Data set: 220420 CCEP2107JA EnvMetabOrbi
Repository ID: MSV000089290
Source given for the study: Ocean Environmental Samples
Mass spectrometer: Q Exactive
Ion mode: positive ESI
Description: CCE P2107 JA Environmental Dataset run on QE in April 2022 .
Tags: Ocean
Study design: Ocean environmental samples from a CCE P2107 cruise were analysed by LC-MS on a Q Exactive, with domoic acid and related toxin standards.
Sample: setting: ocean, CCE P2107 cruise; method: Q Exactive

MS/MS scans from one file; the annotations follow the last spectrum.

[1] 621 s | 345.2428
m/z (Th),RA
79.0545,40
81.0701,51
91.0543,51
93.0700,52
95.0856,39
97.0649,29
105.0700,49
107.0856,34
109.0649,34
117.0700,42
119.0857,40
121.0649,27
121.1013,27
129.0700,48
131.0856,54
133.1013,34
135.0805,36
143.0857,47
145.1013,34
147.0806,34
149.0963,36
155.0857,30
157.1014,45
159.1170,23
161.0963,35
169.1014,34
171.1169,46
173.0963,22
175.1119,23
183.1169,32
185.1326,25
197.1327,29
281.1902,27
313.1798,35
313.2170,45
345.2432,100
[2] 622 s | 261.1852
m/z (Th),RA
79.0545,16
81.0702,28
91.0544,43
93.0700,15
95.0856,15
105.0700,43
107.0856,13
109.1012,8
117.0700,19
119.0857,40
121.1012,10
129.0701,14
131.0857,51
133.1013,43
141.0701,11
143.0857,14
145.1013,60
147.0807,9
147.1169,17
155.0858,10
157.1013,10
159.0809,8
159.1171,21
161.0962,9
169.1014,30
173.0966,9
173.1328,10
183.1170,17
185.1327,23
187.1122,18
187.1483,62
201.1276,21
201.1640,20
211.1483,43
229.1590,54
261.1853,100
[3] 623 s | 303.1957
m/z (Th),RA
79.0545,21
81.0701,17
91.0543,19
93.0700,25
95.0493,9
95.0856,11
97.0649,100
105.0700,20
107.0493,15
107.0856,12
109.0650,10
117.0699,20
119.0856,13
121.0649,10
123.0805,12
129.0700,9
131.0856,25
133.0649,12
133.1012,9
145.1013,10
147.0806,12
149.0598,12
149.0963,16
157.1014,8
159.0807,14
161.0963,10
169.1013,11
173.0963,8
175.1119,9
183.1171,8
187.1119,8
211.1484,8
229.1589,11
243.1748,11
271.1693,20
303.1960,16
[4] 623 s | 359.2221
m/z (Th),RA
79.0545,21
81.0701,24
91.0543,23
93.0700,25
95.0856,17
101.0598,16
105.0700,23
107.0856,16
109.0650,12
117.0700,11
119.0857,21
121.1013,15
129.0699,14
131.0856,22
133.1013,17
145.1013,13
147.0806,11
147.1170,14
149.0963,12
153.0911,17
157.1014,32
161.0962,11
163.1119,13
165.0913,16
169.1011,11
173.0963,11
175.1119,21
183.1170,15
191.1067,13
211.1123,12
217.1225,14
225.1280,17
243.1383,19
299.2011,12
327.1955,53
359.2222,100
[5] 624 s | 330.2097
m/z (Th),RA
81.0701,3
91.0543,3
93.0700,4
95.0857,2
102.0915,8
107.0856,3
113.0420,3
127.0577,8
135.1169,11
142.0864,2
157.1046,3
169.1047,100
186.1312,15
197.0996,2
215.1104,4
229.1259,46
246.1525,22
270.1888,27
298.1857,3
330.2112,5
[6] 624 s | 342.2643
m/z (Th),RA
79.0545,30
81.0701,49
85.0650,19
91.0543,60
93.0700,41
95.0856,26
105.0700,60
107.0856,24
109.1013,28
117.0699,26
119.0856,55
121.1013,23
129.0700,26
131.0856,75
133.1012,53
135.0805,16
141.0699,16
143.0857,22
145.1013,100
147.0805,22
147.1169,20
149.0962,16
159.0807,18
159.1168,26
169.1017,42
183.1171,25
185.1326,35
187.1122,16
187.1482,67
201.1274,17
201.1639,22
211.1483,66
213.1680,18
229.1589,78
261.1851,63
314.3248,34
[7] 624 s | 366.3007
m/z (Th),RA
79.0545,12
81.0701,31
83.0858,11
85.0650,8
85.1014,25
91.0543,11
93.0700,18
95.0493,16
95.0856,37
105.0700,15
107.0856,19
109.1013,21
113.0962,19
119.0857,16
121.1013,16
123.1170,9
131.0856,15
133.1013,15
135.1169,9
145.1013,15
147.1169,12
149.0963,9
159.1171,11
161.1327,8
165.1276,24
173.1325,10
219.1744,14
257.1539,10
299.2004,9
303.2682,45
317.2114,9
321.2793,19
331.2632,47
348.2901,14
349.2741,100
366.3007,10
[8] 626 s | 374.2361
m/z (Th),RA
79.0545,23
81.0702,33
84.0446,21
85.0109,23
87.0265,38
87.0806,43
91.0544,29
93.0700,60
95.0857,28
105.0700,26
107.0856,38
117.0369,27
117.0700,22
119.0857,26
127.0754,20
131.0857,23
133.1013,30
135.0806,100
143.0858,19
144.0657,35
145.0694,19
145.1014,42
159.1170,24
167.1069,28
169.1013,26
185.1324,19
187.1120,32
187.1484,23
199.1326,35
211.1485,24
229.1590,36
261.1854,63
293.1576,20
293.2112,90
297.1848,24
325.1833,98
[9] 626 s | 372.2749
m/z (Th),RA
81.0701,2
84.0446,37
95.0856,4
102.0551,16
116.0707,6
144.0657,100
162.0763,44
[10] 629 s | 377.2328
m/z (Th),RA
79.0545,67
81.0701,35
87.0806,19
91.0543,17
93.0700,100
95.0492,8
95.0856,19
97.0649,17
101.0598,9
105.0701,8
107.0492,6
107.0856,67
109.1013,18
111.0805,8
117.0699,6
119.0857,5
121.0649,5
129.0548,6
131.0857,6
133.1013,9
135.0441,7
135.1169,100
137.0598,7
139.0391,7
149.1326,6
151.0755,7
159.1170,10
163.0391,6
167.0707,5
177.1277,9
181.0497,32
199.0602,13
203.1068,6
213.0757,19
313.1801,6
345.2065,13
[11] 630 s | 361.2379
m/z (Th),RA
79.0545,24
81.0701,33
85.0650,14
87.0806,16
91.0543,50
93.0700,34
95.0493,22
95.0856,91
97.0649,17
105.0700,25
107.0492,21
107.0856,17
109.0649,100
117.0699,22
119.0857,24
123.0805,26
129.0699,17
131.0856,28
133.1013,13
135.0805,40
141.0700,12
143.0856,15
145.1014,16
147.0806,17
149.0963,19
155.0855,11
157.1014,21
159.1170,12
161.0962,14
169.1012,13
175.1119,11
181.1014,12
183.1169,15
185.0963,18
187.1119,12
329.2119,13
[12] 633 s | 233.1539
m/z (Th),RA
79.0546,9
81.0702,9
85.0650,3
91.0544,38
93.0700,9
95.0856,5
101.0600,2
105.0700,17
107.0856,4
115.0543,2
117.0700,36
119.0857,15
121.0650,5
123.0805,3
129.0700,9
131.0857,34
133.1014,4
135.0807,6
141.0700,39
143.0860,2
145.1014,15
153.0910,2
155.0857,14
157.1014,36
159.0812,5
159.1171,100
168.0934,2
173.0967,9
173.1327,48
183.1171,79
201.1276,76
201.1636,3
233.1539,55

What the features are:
1 (345.2428): Composition C22H33O3+; not identified further.
Peak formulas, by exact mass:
- 345.2432 C22H33O3+ (precursor)
- 313.2170 C21H29O2+ (CH4O lost)
- 281.1902 C20H25O+ (C2H8O2 lost)
- 197.1327 C15H17+
- 185.1326 C14H17+
- 183.1169 C14H15+
- 175.1119 C12H15O+
- 173.0963 C12H13O+
- 171.1169 C13H15+
- 169.1014 C13H13+
- 161.0963 C11H13O+
- 159.1170 C12H15+
- 157.1014 C12H13+
- 155.0857 C12H11+
- 149.0963 C10H13O+
- 147.0806 C10H11O+
- 145.1013 C11H13+
- 143.0857 C11H11+
- 135.0805 C9H11O+
- 133.1013 C10H13+
- 131.0856 C10H11+
- 129.0700 C10H9+
- 121.1013 C9H13+
- 121.0649 C8H9O+
- 119.0857 C9H11+
- 117.0700 C9H9+
- 109.0649 C7H9O+
- 107.0856 C8H11+
- 105.0700 C8H9+
- 97.0649 C6H9O+
- 95.0856 C7H11+
- 93.0700 C7H9+
- 91.0543 C7H7+
- 81.0701 C6H9+
- 79.0545 C6H7+
2 (261.1852): Composition C17H25O2+; not identified further.
Peak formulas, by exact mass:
- 261.1853 C17H25O2+ (precursor)
- 229.1590 C16H21O+ (CH4O lost)
- 211.1483 C16H19+ (CH6O2 lost)
- 201.1640 C15H21+ (C2H4O2 lost)
- 201.1276 C14H17O+ (C3H8O lost)
- 187.1483 C14H19+ (C3H6O2 lost)
- 187.1122 C13H15O+ (C4H10O lost)
- 185.1327 C14H17+ (C3H8O2 lost)
- 183.1170 C14H15+ (C3H10O2 lost)
- 173.1328 C13H17+ (C4H8O2 lost)
- 173.0966 C12H13O+ (C5H12O lost)
- 161.0962 C11H13O+
- 159.1171 C12H15+
- 159.0809 C11H11O+
- 157.1013 C12H13+
- 147.1169 C11H15+
- 147.0807 C10H11O+
- 145.1013 C11H13+
- 143.0857 C11H11+
- 141.0701 C11H9+
- 133.1013 C10H13+
- 131.0857 C10H11+
- 129.0701 C10H9+
- 121.1012 C9H13+
- 119.0857 C9H11+
- 117.0700 C9H9+
- 109.1012 C8H13+
- 107.0856 C8H11+
- 105.0700 C8H9+
- 95.0856 C7H11+
- 93.0700 C7H9+
- 91.0544 C7H7+
- 81.0702 C6H9+
- 79.0545 C6H7+
3 (303.1957): Ion C19H27O3+, likely [M+H]+ of C19H26O3; structure open.
Peak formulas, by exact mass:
- 303.1960 C19H27O3+ (precursor)
- 271.1693 C18H23O2+ (CH4O lost)
- 243.1748 C17H23O+ (C2H4O2 lost)
- 229.1589 C16H21O+ (C3H6O2 lost)
- 211.1484 C16H19+ (C3H8O3 lost)
- 187.1119 C13H15O+
- 183.1171 C14H15+
- 175.1119 C12H15O+
- 173.0963 C12H13O+
- 169.1013 C13H13+
- 161.0963 C11H13O+
- 159.0807 C11H11O+
- 157.1014 C12H13+
- 149.0963 C10H13O+
- 149.0598 C9H9O2+
- 147.0806 C10H11O+
- 145.1013 C11H13+
- 133.1012 C10H13+
- 133.0649 C9H9O+
- 131.0856 C10H11+
- 129.0700 C10H9+
- 123.0805 C8H11O+
- 121.0649 C8H9O+
- 119.0856 C9H11+
- 117.0699 C9H9+
- 109.0650 C7H9O+
- 107.0856 C8H11+
- 107.0493 C7H7O+
- 105.0700 C8H9+
- 97.0649 C6H9O+
- 95.0856 C7H11+
- 95.0493 C6H7O+
- 93.0700 C7H9+
- 91.0543 C7H7+
- 81.0701 C6H9+
- 79.0545 C6H7+
4 (359.2221): Ion C22H31O4+, likely [M+H]+ of C22H30O4; structure open.
Peak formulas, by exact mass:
- 359.2222 C22H31O4+ (precursor)
- 327.1955 C21H27O3+ (CH4O lost)
- 299.2011 C20H27O2+ (C2H4O2 lost)
- 243.1383 C16H19O2+
- 225.1280 C16H17O+
- 217.1225 C14H17O2+
- 211.1123 C15H15O+
- 191.1067 C12H15O2+
- 183.1170 C14H15+
- 175.1119 C12H15O+
- 173.0963 C12H13O+
- 169.1011 C13H13+
- 165.0913 C10H13O2+
- 163.1119 C11H15O+
- 161.0962 C11H13O+
- 157.1014 C12H13+
- 153.0911 C9H13O2+
- 149.0963 C10H13O+
- 147.1170 C11H15+
- 147.0806 C10H11O+
- 145.1013 C11H13+
- 133.1013 C10H13+
- 131.0856 C10H11+
- 129.0699 C10H9+
- 121.1013 C9H13+
- 119.0857 C9H11+
- 117.0700 C9H9+
- 109.0650 C7H9O+
- 107.0856 C8H11+
- 105.0700 C8H9+
- 101.0598 C5H9O2+
- 95.0856 C7H11+
- 93.0700 C7H9+
- 91.0543 C7H7+
- 81.0701 C6H9+
- 79.0545 C6H7+
Possible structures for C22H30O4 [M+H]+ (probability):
- Canrenoic acid, CC12CCC(=O)C=C1C=CC1C2CCC2(C)C1CCC2(O)CCC(=O)O, p=16%
- not listed, p=84%
5 (330.2097): Ion C17H32NO3S+, likely [M+H]+ of C17H31NO3S; structure open. Class: Carboxylic acids and derivatives.
Peak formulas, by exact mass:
- 330.2112 C17H32NO3S+ (precursor)
- 270.1888 C15H28NOS+ (C2H4O2 lost)
- 246.1525 C12H24NO2S+ (C5H8O lost)
- 229.1259 C12H21O2S+
- 215.1104 C11H19O2S+
- 186.1312 C10H20NS+
- 169.1047 C10H17S+
- 135.1169 C10H15+
- 127.0577 C7H11S+
- 102.0915 C5H12NO+
- 93.0700 C7H9+
6 (342.2643): Ion formula probably C19H36NO4+.
Peak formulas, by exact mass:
- 261.1851 C17H25O2+ (C2H11NO2 lost)
- 229.1589 C16H21O+
- 211.1483 C16H19+
- 187.1482 C14H19+
- 187.1122 C13H15O+
- 185.1326 C14H17+
- 183.1171 C14H15+
- 169.1017 C13H13+
- 159.1168 C12H15+
- 159.0807 C11H11O+
- 149.0962 C10H13O+
- 147.1169 C11H15+
- 147.0805 C10H11O+
- 145.1013 C11H13+
- 143.0857 C11H11+
- 141.0699 C11H9+
- 135.0805 C9H11O+
- 133.1012 C10H13+
- 131.0856 C10H11+
- 129.0700 C10H9+
- 121.1013 C9H13+
- 119.0856 C9H11+
- 117.0699 C9H9+
- 109.1013 C8H13+
- 107.0856 C8H11+
- 105.0700 C8H9+
- 95.0856 C7H11+
- 93.0700 C7H9+
- 91.0543 C7H7+
- 85.0650 C5H9O+
- 81.0701 C6H9+
- 79.0545 C6H7+
7 (366.3007): Composition C22H40NO3+; not identified further.
Peak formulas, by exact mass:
- 366.3007 C22H40NO3+ (precursor)
- 349.2741 C22H37O3+ (NH3 lost)
- 348.2901 C22H38NO2+ (H2O lost)
- 331.2632 C22H35O2+ (H2O + NH3 lost)
- 321.2793 C21H37O2+ (CH3NO lost)
- 303.2682 C21H35O+ (CH5NO2 lost)
- 219.1744 C15H23O+
- 173.1325 C13H17+
- 165.1276 C11H17O+
- 161.1327 C12H17+
- 159.1171 C12H15+
- 149.0963 C10H13O+
- 147.1169 C11H15+
- 145.1013 C11H13+
- 135.1169 C10H15+
- 133.1013 C10H13+
- 131.0856 C10H11+
- 123.1170 C9H15+
- 121.1013 C9H13+
- 119.0857 C9H11+
- 113.0962 C7H13O+
- 109.1013 C8H13+
- 107.0856 C8H11+
- 105.0700 C8H9+
- 95.0856 C7H11+
- 95.0493 C6H7O+
- 93.0700 C7H9+
- 91.0543 C7H7+
- 85.1014 C6H13+
- 85.0650 C5H9O+
- 83.0858 C6H11+
- 81.0701 C6H9+
- 79.0545 C6H7+
8 (374.2361): Ion formula probably C19H36NO4S+.
Peak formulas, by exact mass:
- 325.1833 C18H29O3S+ (CH7NO lost)
- 293.2112 C18H29O3+ (CH7NOS lost)
- 293.1576 C17H25O2S+ (C2H11NO2 lost)
- 261.1854 C17H25O2+
- 229.1590 C16H21O+
- 211.1485 C16H19+
- 199.1326 C11H19O3+
- 187.1484 C14H19+
- 187.1120 C13H15O+
- 185.1324 C14H17+
- 169.1013 C13H13+
- 167.1069 C10H15O2+
- 159.1170 C12H15+
- 145.1014 C11H13+
- 143.0858 C11H11+
- 135.0806 C9H11O+
- 133.1013 C10H13+
- 131.0857 C10H11+
- 127.0754 C7H11O2+
- 119.0857 C9H11+
- 117.0700 C9H9+
- 117.0369 C5H9OS+
- 107.0856 C8H11+
- 105.0700 C8H9+
- 95.0857 C7H11+
- 93.0700 C7H9+
- 91.0544 C7H7+
- 87.0806 C5H11O+
- 87.0265 C4H7S+
- 85.0109 C4H5S+
- 81.0702 C6H9+
- 79.0545 C6H7+
9 (372.2749): Ion C20H38NO5+, likely [M+H]+ of C20H37NO5; structure open. Class: Carboxylic acids and derivatives.
Peak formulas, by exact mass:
- 162.0763 C6H12NO4+
- 144.0657 C6H10NO3+
- 116.0707 C5H10NO2+
- 102.0551 C4H8NO2+
- 84.0446 C4H6NO+
Possible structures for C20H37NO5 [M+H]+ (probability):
- 5-methoxy-5-oxo-4-(tetradecanoylamino)pentanoic acid, CCCCCCCCCCCCCC(=O)NC(CCC(=O)O)C(=O)OC, p=18%
- not listed, p=82%
10 (377.2328): Composition C22H33O5+; not identified further.
Peak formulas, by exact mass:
- 345.2065 C21H29O4+ (CH4O lost)
- 313.1801 C20H25O3+ (C2H8O2 lost)
- 213.0757 C10H13O5+
- 203.1068 C13H15O2+
- 199.0602 C9H11O5+
- 181.0497 C9H9O4+
- 177.1277 C12H17O+
- 167.0707 C9H11O3+
- 163.0391 C9H7O3+
- 159.1170 C12H15+
- 151.0755 C9H11O2+
- 149.1326 C11H17+
- 139.0391 C7H7O3+
- 137.0598 C8H9O2+
- 135.1169 C10H15+
- 135.0441 C8H7O2+
- 133.1013 C10H13+
- 131.0857 C10H11+
- 129.0548 C6H9O3+
- 121.0649 C8H9O+
- 119.0857 C9H11+
- 117.0699 C9H9+
- 111.0805 C7H11O+
- 109.1013 C8H13+
- 107.0856 C8H11+
- 107.0492 C7H7O+
- 105.0701 C8H9+
- 101.0598 C5H9O2+
- 97.0649 C6H9O+
- 95.0856 C7H11+
- 95.0492 C6H7O+
- 93.0700 C7H9+
- 91.0543 C7H7+
- 87.0806 C5H11O+
- 81.0701 C6H9+
- 79.0545 C6H7+
11 (361.2379): Ion C22H33O4+, likely [M+H]+ of C22H32O4; structure open.
Peak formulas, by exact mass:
- 329.2119 C21H29O3+ (CH4O lost)
- 187.1119 C13H15O+
- 185.0963 C13H13O+
- 183.1169 C14H15+
- 181.1014 C14H13+
- 175.1119 C12H15O+
- 169.1012 C13H13+
- 161.0962 C11H13O+
- 159.1170 C12H15+
- 157.1014 C12H13+
- 155.0855 C12H11+
- 149.0963 C10H13O+
- 147.0806 C10H11O+
- 145.1014 C11H13+
- 143.0856 C11H11+
- 141.0700 C11H9+
- 135.0805 C9H11O+
- 133.1013 C10H13+
- 131.0856 C10H11+
- 129.0699 C10H9+
- 123.0805 C8H11O+
- 119.0857 C9H11+
- 117.0699 C9H9+
- 109.0649 C7H9O+
- 107.0856 C8H11+
- 107.0492 C7H7O+
- 105.0700 C8H9+
- 97.0649 C6H9O+
- 95.0856 C7H11+
- 95.0493 C6H7O+
- 93.0700 C7H9+
- 91.0543 C7H7+
- 87.0806 C5H11O+
- 85.0650 C5H9O+
- 81.0701 C6H9+
- 79.0545 C6H7+
12 (233.1539): Composition C15H21O2+; not identified further.
Peak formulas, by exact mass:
- 233.1539 C15H21O2+ (precursor)
- 201.1276 C14H17O+ (CH4O lost)
- 183.1171 C14H15+ (CH6O2 lost)
- 173.1327 C13H17+ (C2H4O2 lost)
- 173.0967 C12H13O+ (C3H8O lost)
- 159.1171 C12H15+ (C3H6O2 lost)
- 159.0812 C11H11O+ (C4H10O lost)
- 157.1014 C12H13+ (C3H8O2 lost)
- 155.0857 C12H11+ (C3H10O2 lost)
- 145.1014 C11H13+ (C4H8O2 lost)
- 135.0807 C9H11O+ (C6H10O lost)
- 131.0857 C10H11+
- 129.0700 C10H9+
- 121.0650 C8H9O+
- 119.0857 C9H11+
- 117.0700 C9H9+
- 105.0700 C8H9+
- 95.0856 C7H11+
- 93.0700 C7H9+
- 91.0544 C7H7+
- 81.0702 C6H9+
- 79.0546 C6H7+
